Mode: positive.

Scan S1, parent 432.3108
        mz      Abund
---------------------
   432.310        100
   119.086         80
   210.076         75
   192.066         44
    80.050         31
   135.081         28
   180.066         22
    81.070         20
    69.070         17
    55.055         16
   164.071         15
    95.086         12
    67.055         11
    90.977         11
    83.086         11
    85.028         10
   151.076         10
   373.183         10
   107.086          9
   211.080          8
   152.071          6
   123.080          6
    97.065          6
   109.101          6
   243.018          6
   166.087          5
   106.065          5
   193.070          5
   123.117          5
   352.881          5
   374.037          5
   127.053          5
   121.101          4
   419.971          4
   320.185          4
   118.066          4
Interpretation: Composition C26H42NO4+; not identified further. Confidence 0.98. It comes off at 6.6 min.
Peak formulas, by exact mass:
m/z 55.055 C4H7+
m/z 67.055 C5H7+
m/z 69.070 C5H9+
m/z 80.050 C5H6N+
m/z 81.070 C6H9+
m/z 83.086 C6H11+
m/z 85.028 C4H5O2+
m/z 95.086 C7H11+
m/z 97.065 C6H9O+
m/z 106.065 C7H8N+
m/z 107.086 C8H11+
m/z 109.101 C8H13+
m/z 118.066 C8H8N+
m/z 119.086 C9H11+
m/z 121.101 C9H13+
m/z 123.080 C8H11O+
m/z 123.117 C9H15+
m/z 135.081 C9H11O+
m/z 151.076 C9H11O2+
m/z 152.071 C8H10NO2+
m/z 164.071 C9H10NO2+
m/z 166.087 C9H12NO2+
m/z 180.066 C9H10NO3+
m/z 192.066 C10H10NO3+
m/z 210.076 C10H12NO4+
m/z 432.310 C26H42NO4+ precursor

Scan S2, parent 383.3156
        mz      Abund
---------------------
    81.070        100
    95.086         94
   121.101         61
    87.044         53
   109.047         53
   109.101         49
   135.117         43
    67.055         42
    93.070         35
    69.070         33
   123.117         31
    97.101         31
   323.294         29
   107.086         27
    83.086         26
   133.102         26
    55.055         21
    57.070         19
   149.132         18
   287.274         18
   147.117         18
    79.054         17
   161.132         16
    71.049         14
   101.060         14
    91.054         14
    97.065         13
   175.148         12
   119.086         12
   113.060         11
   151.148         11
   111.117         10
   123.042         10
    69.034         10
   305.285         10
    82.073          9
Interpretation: Composition C23H43O4+; not identified further. Confidence 0.98. It comes off at 6.6 min.
Peak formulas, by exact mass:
m/z 55.055 C4H7+
m/z 57.070 C4H9+
m/z 67.055 C5H7+
m/z 69.034 C4H5O+
m/z 69.070 C5H9+
m/z 71.049 C4H7O+
m/z 79.054 C6H7+
m/z 81.070 C6H9+
m/z 83.086 C6H11+
m/z 87.044 C4H7O2+
m/z 91.054 C7H7+
m/z 93.070 C7H9+
m/z 95.086 C7H11+
m/z 97.065 C6H9O+
m/z 97.101 C7H13+
m/z 101.060 C5H9O2+
m/z 107.086 C8H11+
m/z 109.101 C8H13+
m/z 111.117 C8H15+
m/z 113.060 C6H9O2+
m/z 119.086 C9H11+
m/z 121.101 C9H13+
m/z 123.117 C9H15+
m/z 133.102 C10H13+
m/z 135.117 C10H15+
m/z 147.117 C11H15+
m/z 149.132 C11H17+
m/z 151.148 C11H19+
m/z 161.132 C12H17+
m/z 175.148 C13H19+
m/z 287.274 C21H35+
m/z 305.285 C21H37O+
m/z 323.294 C21H39O2+

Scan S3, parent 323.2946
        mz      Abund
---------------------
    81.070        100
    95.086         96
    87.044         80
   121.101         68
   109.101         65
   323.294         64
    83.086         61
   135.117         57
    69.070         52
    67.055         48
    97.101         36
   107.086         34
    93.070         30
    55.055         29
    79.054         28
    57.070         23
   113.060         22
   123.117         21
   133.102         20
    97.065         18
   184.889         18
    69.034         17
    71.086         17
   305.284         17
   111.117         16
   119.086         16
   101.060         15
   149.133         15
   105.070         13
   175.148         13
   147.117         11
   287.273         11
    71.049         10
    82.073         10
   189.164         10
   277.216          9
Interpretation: Composition C21H39O2+; not identified further. Likely class: Fatty Acyls. Confidence 1.00. It comes off at 6.6 min.
Peak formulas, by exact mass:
m/z 55.055 C4H7+
m/z 57.070 C4H9+
m/z 67.055 C5H7+
m/z 69.034 C4H5O+
m/z 69.070 C5H9+
m/z 71.049 C4H7O+
m/z 71.086 C5H11+
m/z 79.054 C6H7+
m/z 81.070 C6H9+
m/z 83.086 C6H11+
m/z 87.044 C4H7O2+
m/z 93.070 C7H9+
m/z 95.086 C7H11+
m/z 97.065 C6H9O+
m/z 97.101 C7H13+
m/z 101.060 C5H9O2+
m/z 105.070 C8H9+
m/z 107.086 C8H11+
m/z 109.101 C8H13+
m/z 111.117 C8H15+
m/z 113.060 C6H9O2+
m/z 119.086 C9H11+
m/z 121.101 C9H13+
m/z 123.117 C9H15+
m/z 133.102 C10H13+
m/z 135.117 C10H15+
m/z 147.117 C11H15+
m/z 149.133 C11H17+
m/z 175.148 C13H19+
m/z 287.273 C21H35+
m/z 305.284 C21H37O+
m/z 323.294 C21H39O2+ precursor

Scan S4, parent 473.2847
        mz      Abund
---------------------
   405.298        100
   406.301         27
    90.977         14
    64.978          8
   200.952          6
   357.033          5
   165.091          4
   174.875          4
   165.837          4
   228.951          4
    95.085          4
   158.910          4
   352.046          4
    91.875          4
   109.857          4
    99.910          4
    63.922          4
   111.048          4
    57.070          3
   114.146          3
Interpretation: Unknown. It comes off at 6.6 min.

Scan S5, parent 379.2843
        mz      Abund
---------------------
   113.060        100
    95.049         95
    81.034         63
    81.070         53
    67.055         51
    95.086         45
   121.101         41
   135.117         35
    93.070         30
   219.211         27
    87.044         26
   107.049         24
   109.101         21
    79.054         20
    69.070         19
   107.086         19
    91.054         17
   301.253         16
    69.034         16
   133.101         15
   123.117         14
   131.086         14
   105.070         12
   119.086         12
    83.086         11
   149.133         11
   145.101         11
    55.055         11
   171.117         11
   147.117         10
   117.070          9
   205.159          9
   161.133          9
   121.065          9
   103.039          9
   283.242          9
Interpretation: Best ion formula, uncertain: C23H39O4+. Confidence 0.71. It comes off at 6.6 min.
Peak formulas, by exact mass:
m/z 55.055 C4H7+
m/z 67.055 C5H7+
m/z 69.034 C4H5O+
m/z 69.070 C5H9+
m/z 79.054 C6H7+
m/z 81.034 C5H5O+
m/z 81.070 C6H9+
m/z 83.086 C6H11+
m/z 87.044 C4H7O2+
m/z 91.054 C7H7+
m/z 93.070 C7H9+
m/z 95.049 C6H7O+
m/z 95.086 C7H11+
m/z 103.039 C4H7O3+
m/z 105.070 C8H9+
m/z 107.049 C7H7O+
m/z 107.086 C8H11+
m/z 109.101 C8H13+
m/z 113.060 C6H9O2+
m/z 117.070 C9H9+
m/z 119.086 C9H11+
m/z 121.065 C8H9O+
m/z 121.101 C9H13+
m/z 123.117 C9H15+
m/z 131.086 C10H11+
m/z 133.101 C10H13+
m/z 135.117 C10H15+
m/z 145.101 C11H13+
m/z 147.117 C11H15+
m/z 149.133 C11H17+
m/z 161.133 C12H17+
m/z 171.117 C13H15+
m/z 205.159 C14H21O+
m/z 219.211 C16H27+
m/z 283.242 C21H31+
m/z 301.253 C21H33O+

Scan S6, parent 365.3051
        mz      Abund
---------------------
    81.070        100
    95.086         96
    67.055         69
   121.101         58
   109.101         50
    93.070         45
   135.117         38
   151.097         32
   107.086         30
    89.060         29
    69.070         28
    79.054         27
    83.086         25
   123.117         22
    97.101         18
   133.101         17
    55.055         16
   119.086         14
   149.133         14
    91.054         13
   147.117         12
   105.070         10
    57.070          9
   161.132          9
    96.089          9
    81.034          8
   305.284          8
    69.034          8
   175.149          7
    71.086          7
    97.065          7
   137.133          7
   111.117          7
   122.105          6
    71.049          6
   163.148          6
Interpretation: Composition C23H41O3+; not identified further. Confidence 1.00. It comes off at 6.6 min.
Peak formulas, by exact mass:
m/z 55.055 C4H7+
m/z 57.070 C4H9+
m/z 67.055 C5H7+
m/z 69.034 C4H5O+
m/z 69.070 C5H9+
m/z 71.049 C4H7O+
m/z 71.086 C5H11+
m/z 79.054 C6H7+
m/z 81.034 C5H5O+
m/z 81.070 C6H9+
m/z 83.086 C6H11+
m/z 91.054 C7H7+
m/z 93.070 C7H9+
m/z 95.086 C7H11+
m/z 97.065 C6H9O+
m/z 97.101 C7H13+
m/z 105.070 C8H9+
m/z 107.086 C8H11+
m/z 109.101 C8H13+
m/z 111.117 C8H15+
m/z 119.086 C9H11+
m/z 121.101 C9H13+
m/z 123.117 C9H15+
m/z 133.101 C10H13+
m/z 135.117 C10H15+
m/z 137.133 C10H17+
m/z 147.117 C11H15+
m/z 149.133 C11H17+
m/z 161.132 C12H17+
m/z 163.148 C12H19+
m/z 175.149 C13H19+
m/z 305.284 C21H37O+

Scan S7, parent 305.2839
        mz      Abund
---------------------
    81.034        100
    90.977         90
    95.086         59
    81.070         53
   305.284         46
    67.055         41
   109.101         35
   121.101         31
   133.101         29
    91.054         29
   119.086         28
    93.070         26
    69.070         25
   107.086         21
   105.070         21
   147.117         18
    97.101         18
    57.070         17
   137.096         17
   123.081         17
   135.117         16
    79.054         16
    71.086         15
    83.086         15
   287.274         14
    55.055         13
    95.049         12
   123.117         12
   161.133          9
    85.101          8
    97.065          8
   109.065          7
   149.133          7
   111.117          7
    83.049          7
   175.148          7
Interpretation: Composition C21H37O+; not identified further. Confidence 1.00. It comes off at 6.6 min.
Peak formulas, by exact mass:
m/z 55.055 C4H7+
m/z 57.070 C4H9+
m/z 67.055 C5H7+
m/z 69.070 C5H9+
m/z 71.086 C5H11+
m/z 79.054 C6H7+
m/z 81.034 C5H5O+
m/z 81.070 C6H9+
m/z 83.049 C5H7O+
m/z 83.086 C6H11+
m/z 85.101 C6H13+
m/z 91.054 C7H7+
m/z 93.070 C7H9+
m/z 95.049 C6H7O+
m/z 95.086 C7H11+
m/z 97.065 C6H9O+
m/z 97.101 C7H13+
m/z 105.070 C8H9+
m/z 107.086 C8H11+
m/z 109.065 C7H9O+
m/z 109.101 C8H13+
m/z 111.117 C8H15+
m/z 119.086 C9H11+
m/z 121.101 C9H13+
m/z 123.081 C8H11O+
m/z 123.117 C9H15+
m/z 133.101 C10H13+
m/z 135.117 C10H15+
m/z 137.096 C9H13O+
m/z 147.117 C11H15+
m/z 149.133 C11H17+
m/z 161.133 C12H17+
m/z 175.148 C13H19+
m/z 287.274 C21H35+
m/z 305.284 C21H37O+ precursor

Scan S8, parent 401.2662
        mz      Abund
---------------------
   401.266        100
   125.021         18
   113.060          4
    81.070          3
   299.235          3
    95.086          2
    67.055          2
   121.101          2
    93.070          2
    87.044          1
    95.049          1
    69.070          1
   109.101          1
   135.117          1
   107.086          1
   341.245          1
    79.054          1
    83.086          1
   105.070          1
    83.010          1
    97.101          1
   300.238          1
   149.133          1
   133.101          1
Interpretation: Ion C23H38NaO4+, likely [M+Na]+ of C23H38O4; structure open. Confidence 0.93. It comes off at 6.7 min.
Peak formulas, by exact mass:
m/z 67.055 C5H7+
m/z 69.070 C5H9+
m/z 79.054 C6H7+
m/z 81.070 C6H9+
m/z 83.086 C6H11+
m/z 87.044 C4H7O2+
m/z 93.070 C7H9+
m/z 95.049 C6H7O+
m/z 95.086 C7H11+
m/z 107.086 C8H11+
m/z 109.101 C8H13+
m/z 113.060 C6H9O2+
m/z 121.101 C9H13+
m/z 125.021 C4H6NaO3+
m/z 135.117 C10H15+
m/z 299.235 C19H32NaO+
m/z 341.245 C21H34NaO2+
m/z 401.266 C23H38NaO4+ precursor
Chance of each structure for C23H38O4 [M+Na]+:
Persenone A, CCCCCC=CCC=CCCCCCC=CC(=O)CC(O)COC(C)=O 11%
CCC=CC=CC=CCCCCCCCCC1(C)CC(C)(CC(=O)O)OO1 8%
something else 81%

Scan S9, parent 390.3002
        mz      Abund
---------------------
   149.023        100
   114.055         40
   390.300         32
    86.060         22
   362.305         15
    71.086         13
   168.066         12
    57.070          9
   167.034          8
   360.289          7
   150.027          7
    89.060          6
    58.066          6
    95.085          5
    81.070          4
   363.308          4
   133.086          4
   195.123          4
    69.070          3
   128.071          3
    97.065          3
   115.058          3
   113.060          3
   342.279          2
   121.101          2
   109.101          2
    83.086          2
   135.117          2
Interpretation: Composition C24H40NO3+; not identified further. Confidence 0.94. It comes off at 6.7 min.
Peak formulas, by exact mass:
m/z 57.070 C4H9+
m/z 58.066 C3H8N+
m/z 71.086 C5H11+
m/z 81.070 C6H9+
m/z 86.060 C4H8NO+
m/z 95.085 C7H11+
m/z 114.055 C5H8NO2+
m/z 149.023 C8H5O3+
m/z 168.066 C8H10NO3+
m/z 360.289 C23H38NO2+
m/z 362.305 C23H40NO2+
m/z 390.300 C24H40NO3+ precursor

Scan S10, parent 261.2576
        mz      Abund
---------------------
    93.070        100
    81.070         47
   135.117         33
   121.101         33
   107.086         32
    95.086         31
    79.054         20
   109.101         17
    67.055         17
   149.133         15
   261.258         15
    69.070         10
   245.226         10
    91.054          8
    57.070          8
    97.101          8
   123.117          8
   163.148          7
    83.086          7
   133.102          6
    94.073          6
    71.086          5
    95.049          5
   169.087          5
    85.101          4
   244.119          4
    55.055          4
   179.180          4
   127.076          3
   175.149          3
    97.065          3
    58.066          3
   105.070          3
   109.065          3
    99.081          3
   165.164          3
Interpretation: Composition C19H33+; not identified further. Confidence 1.00. It comes off at 6.7 min.
Peak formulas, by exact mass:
m/z 57.070 C4H9+
m/z 67.055 C5H7+
m/z 69.070 C5H9+
m/z 71.086 C5H11+
m/z 79.054 C6H7+
m/z 81.070 C6H9+
m/z 83.086 C6H11+
m/z 85.101 C6H13+
m/z 91.054 C7H7+
m/z 93.070 C7H9+
m/z 95.086 C7H11+
m/z 97.101 C7H13+
m/z 107.086 C8H11+
m/z 109.101 C8H13+
m/z 121.101 C9H13+
m/z 123.117 C9H15+
m/z 133.102 C10H13+
m/z 135.117 C10H15+
m/z 149.133 C11H17+
m/z 163.148 C12H19+
m/z 245.226 C18H29+
m/z 261.258 C19H33+ precursor

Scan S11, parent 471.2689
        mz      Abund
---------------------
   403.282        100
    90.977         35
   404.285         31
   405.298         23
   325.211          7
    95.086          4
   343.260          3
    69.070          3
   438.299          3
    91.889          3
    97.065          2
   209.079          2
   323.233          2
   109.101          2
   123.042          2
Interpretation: Not annotated. It comes off at 6.7 min.

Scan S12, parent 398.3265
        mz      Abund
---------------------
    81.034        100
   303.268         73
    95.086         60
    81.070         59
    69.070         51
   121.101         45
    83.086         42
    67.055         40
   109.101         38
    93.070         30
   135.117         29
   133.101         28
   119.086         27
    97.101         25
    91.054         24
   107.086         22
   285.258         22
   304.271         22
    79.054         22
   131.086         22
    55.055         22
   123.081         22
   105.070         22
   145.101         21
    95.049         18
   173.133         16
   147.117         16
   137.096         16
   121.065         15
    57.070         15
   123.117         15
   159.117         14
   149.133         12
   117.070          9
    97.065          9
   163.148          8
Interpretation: Ion C23H44NO4+, likely [M+NH4]+ of C23H40O4; structure open. Confidence 0.99. It comes off at 6.7 min.
Peak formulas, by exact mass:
m/z 55.055 C4H7+
m/z 57.070 C4H9+
m/z 67.055 C5H7+
m/z 69.070 C5H9+
m/z 79.054 C6H7+
m/z 81.034 C5H5O+
m/z 81.070 C6H9+
m/z 83.086 C6H11+
m/z 91.054 C7H7+
m/z 93.070 C7H9+
m/z 95.049 C6H7O+
m/z 95.086 C7H11+
m/z 97.065 C6H9O+
m/z 97.101 C7H13+
m/z 105.070 C8H9+
m/z 107.086 C8H11+
m/z 109.101 C8H13+
m/z 117.070 C9H9+
m/z 119.086 C9H11+
m/z 121.065 C8H9O+
m/z 121.101 C9H13+
m/z 123.081 C8H11O+
m/z 123.117 C9H15+
m/z 131.086 C10H11+
m/z 133.101 C10H13+
m/z 135.117 C10H15+
m/z 137.096 C9H13O+
m/z 145.101 C11H13+
m/z 147.117 C11H15+
m/z 149.133 C11H17+
m/z 159.117 C12H15+
m/z 163.148 C12H19+
m/z 173.133 C13H17+
m/z 285.258 C21H33+
m/z 303.268 C21H35O+
Chance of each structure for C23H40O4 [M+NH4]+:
Persin, CCCCCC=CCC=CCCCCCCCC(=O)CC(O)COC(C)=O 20%
something else 80%

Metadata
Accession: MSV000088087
